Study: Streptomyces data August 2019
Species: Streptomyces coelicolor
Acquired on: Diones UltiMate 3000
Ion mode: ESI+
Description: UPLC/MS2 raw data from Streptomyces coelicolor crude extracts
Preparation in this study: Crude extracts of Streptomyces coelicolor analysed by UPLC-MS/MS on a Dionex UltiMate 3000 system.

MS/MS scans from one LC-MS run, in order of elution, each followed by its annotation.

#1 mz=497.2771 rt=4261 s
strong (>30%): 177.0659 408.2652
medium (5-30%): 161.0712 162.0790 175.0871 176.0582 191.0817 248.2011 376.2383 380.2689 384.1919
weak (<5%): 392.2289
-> No annotation.

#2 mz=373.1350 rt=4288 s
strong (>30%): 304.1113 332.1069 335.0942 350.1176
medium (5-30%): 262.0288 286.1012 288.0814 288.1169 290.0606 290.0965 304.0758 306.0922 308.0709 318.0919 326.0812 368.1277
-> No annotation.

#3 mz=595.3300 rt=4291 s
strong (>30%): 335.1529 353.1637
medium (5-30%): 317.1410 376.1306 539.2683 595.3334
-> No annotation.

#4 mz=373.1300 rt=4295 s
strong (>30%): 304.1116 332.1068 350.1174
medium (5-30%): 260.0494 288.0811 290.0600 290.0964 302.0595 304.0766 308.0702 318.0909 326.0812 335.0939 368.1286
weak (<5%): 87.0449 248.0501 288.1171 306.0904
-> No annotation.

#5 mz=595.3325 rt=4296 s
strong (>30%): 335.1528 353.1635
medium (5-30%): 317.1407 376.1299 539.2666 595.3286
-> Not annotated.

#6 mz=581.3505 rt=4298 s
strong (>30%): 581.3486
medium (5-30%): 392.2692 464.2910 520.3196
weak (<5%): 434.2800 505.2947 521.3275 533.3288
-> Unknown.

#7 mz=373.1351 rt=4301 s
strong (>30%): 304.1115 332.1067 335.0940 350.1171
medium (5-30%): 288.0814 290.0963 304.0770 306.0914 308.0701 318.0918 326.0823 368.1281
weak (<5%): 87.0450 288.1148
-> Unassigned.

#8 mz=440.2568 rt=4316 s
strong (>30%): 407.2568
medium (5-30%): 162.0788 [C9H10N2O+•] 177.0665 [C9H9N2O2+] 336.1717 [C20H22N3O2+] 364.2032 [C22H26N3O2+] 366.1808 [C21H24N3O3+] 380.2337 [C23H30N3O2+] 392.2327 [C24H30N3O2+] 393.2404 406.2496 408.2290 [C24H30N3O3+] 422.2437 [C25H32N3O3+] 423.2483 440.2563 [precursor]
weak (<5%): 175.0872 [C10H11N2O+] 217.1339 [C13H17N2O+] 350.1856 [C21H24N3O2+]
-> Formula only (level 4): ion C25H34N3O4+; adduct uncertain.

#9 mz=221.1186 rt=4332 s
strong (>30%): 165.0548 [C9H9O3+] 221.1174 [precursor]
medium (5-30%): 57.0710 [C4H9+] 137.0598 [C8H9O2+] 151.1118 [C10H15O+] 161.0963 [C11H13O+] 175.1117 [C12H15O+] 179.1064 [C11H15O2+] 193.1225 [C12H17O2+]
weak (<5%): 111.0447 [C6H7O2+] 125.0601 [C7H9O2+] 133.1015 [C10H13+] 151.0756 [C9H11O2+] 203.1072 [C13H15O2+]
-> Composition C13H17O3+; not identified further.

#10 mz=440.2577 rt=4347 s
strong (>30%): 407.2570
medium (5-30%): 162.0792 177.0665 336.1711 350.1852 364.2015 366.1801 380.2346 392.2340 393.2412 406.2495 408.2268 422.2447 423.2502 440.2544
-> No annotation.

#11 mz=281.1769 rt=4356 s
strong (>30%): 57.0710 [C4H9+] 179.1068 [C11H15O2+]
medium (5-30%): 137.0963 [C9H13O+]
-> Ion C16H25O4+, likely [M+H]+ of C16H24O4; structure open.
Possible structures for C16H24O4 [M+H]+ (probability): CCC(C)C(=O)OC12CC3CC(C)(CC(C1)C(=O)O3)C2 10%; none of these 90%

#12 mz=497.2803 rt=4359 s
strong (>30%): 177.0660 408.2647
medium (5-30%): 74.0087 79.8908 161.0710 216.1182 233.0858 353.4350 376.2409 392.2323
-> Not annotated.

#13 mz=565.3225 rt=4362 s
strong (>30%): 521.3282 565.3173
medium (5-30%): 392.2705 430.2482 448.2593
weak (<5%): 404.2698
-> Unknown.

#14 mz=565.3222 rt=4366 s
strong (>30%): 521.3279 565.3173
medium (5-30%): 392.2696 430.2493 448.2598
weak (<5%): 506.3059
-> Unknown.

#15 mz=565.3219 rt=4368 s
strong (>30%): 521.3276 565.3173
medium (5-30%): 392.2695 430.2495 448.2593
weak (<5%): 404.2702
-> Not annotated.

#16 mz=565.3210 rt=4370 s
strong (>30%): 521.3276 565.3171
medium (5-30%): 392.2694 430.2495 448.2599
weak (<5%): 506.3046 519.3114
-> Unknown.

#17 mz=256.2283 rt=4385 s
strong (>30%): 55.0553 [C4H7+] 69.0709 [C5H9+] 81.0707 [C6H9+] 83.0864 [C6H11+] 95.0863 [C7H11+] 97.1019 [C7H13+] 109.1018 [C8H13+] 121.1015 [C9H13+] 123.1171 [C9H15+] 133.1013 [C10H13+] 147.1167 203.1794 [C15H23+] 221.1898 [C15H25O+]
medium (5-30%): 111.1172 [C8H15+] 119.0859 [C9H11+] 137.0962 [C9H13O+] 137.1326 [C10H17+] 239.2013 [C15H27O2+]
-> Composition C15H30NO2+; not identified further.

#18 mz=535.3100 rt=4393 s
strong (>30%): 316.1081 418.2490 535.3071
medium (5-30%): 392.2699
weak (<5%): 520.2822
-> No annotation.

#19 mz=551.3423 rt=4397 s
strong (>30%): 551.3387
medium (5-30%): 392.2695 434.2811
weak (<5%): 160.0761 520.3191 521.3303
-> Unknown.

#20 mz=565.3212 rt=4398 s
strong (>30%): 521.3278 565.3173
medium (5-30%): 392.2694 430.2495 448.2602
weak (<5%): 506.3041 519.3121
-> Not annotated.

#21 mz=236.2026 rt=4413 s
strong (>30%): 96.0452 [C5H6NO+] 236.2013 [precursor]
medium (5-30%): 82.0296 [C4H4NO+]
weak (<5%): 57.0708 [C4H9+] 62.9236 95.0858 [C7H11+] 110.0605 [C6H8NO+] 154.9981 208.2069 [C14H26N+]
-> Composition C15H26NO+; not identified further.

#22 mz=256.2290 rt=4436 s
strong (>30%): 256.2272 [precursor]
medium (5-30%): 69.0710 [C5H9+] 83.0864 [C6H11+] 84.0451 [C4H6NO+] 95.0862 [C7H11+] 97.1019 [C7H13+] 184.2061 [C12H26N+] 238.2169 [C15H28NO+]
weak (<5%): 55.0553 [C4H7+] 57.0710 [C4H9+] 81.0705 [C6H9+] 109.1019 [C8H13+] 111.1171 [C8H15+] 123.1176 [C9H15+] 133.1020 [C10H13+] 203.1799 [C15H23+] 220.2153 239.2016 [C15H27O2+]
-> Composition C15H30NO2+; not identified further.

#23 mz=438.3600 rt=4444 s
strong (>30%): 132.1022 [C6H14NO2+] 438.3564 [precursor]
weak (<5%): 163.8155 167.9826
-> Composition C26H48NO4+; not identified further.

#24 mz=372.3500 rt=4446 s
strong (>30%): 88.0765 [C4H10NO+] 311.2947 [C20H39O2+]
medium (5-30%): 70.0661 [C4H8N+] 106.0868 [C4H12NO2+] 372.3481 [precursor]
-> Ion C22H46NO3+, likely [M+H]+ of C22H45NO3; structure open. Class: Fatty Acyls.
Possible structures for C22H45NO3 [M+H]+ (probability): N,N-bis(2-hydroxyethyl)octadecanamide, CCCCCCCCCCCCCCCCCC(=O)N(CCO)CCO 28%; 2-(2-hydroxyethylamino)ethyl octadecanoate, CCCCCCCCCCCCCCCCCC(=O)OCCNCCO 24%; none of these 48%

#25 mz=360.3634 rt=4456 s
strong (>30%): 360.3625 [precursor]
medium (5-30%): 58.0663 [C3H8N+] 91.0550 [C7H7+] 268.3001 [C18H38N+]
-> [M]+ of C25H46N: Cetalkonium, CCCCCCCCCCCCCCCC[N+](C)(C)Cc1ccccc1, or an isomer much like it. Class: Benzene and substituted derivatives.
Possible structures for C25H46N [M]+ (probability): Cetalkonium, CCCCCCCCCCCCCCCC[N+](C)(C)Cc1ccccc1 97%; none of these 3%

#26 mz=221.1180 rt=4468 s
strong (>30%): 161.0962 [C11H13O+] 165.0549 [C9H9O3+] 179.1069 [C11H15O2+] 221.1174 [precursor]
medium (5-30%): 57.0710 [C4H9+] 111.0809 [C7H11O+] 137.0599 [C8H9O2+] 137.0963 [C9H13O+] 175.1121 [C12H15O+] 175.1481 193.1224 [C12H17O2+] 193.1595 203.1064 [C13H15O2+]
weak (<5%): 107.0860 [C8H11+] 109.1016 [C8H13+] 151.1117 [C10H15O+] 153.0913 [C9H13O2+] 165.0909 [C10H13O2+]
-> Composition C13H17O3+; not identified further.

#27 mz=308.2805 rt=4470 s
strong (>30%): 89.0605 151.0968 [C6H15O4+]
medium (5-30%): 57.0710 [C4H9+] 71.0865 [C5H11+] 85.1020 [C6H13+] 107.0709 [C4H11O3+] 133.0862
-> Ion C16H38NO4+, likely [M+NH4]+ of C16H34O4; structure open. Class: Organooxygen compounds.
Possible structures for C16H34O4 [M+NH4]+ (probability): 2-[2-(2-decoxyethoxy)ethoxy]ethanol, CCCCCCCCCCOCCOCCOCCO 49%; 2-[2-[2-(8-methylnonoxy)ethoxy]ethoxy]ethanol, CC(C)CCCCCCCOCCOCCOCCO 14%; 2-[2-[2-(3-methylnonoxy)ethoxy]ethoxy]ethanol, CCCCCCC(C)CCOCCOCCOCCO 6%; 2-[2-[2-(7-methylnonoxy)ethoxy]ethoxy]ethanol, CCC(C)CCCCCCOCCOCCOCCO 4%; none of these 27%

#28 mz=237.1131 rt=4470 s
strong (>30%): 209.1171 [C12H17O3+]
medium (5-30%): 57.0709 [C4H9+] 109.1019 [C8H13+] 111.0447 [C6H7O2+] 149.0963 [C10H13O+] 153.0550 [C8H9O3+] 177.1122 179.1296 181.0499 [C9H9O4+] 191.1073 [C12H15O2+] 195.1017 [C11H15O3+] 213.9426 237.1126 [precursor]
weak (<5%): 91.9270 121.1019 [C9H13+] 204.1363 208.1880 220.1566
-> Composition C13H17O4+; not identified further.

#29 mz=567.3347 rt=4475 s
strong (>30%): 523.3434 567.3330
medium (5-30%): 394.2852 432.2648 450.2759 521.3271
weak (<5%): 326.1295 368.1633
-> Unknown.
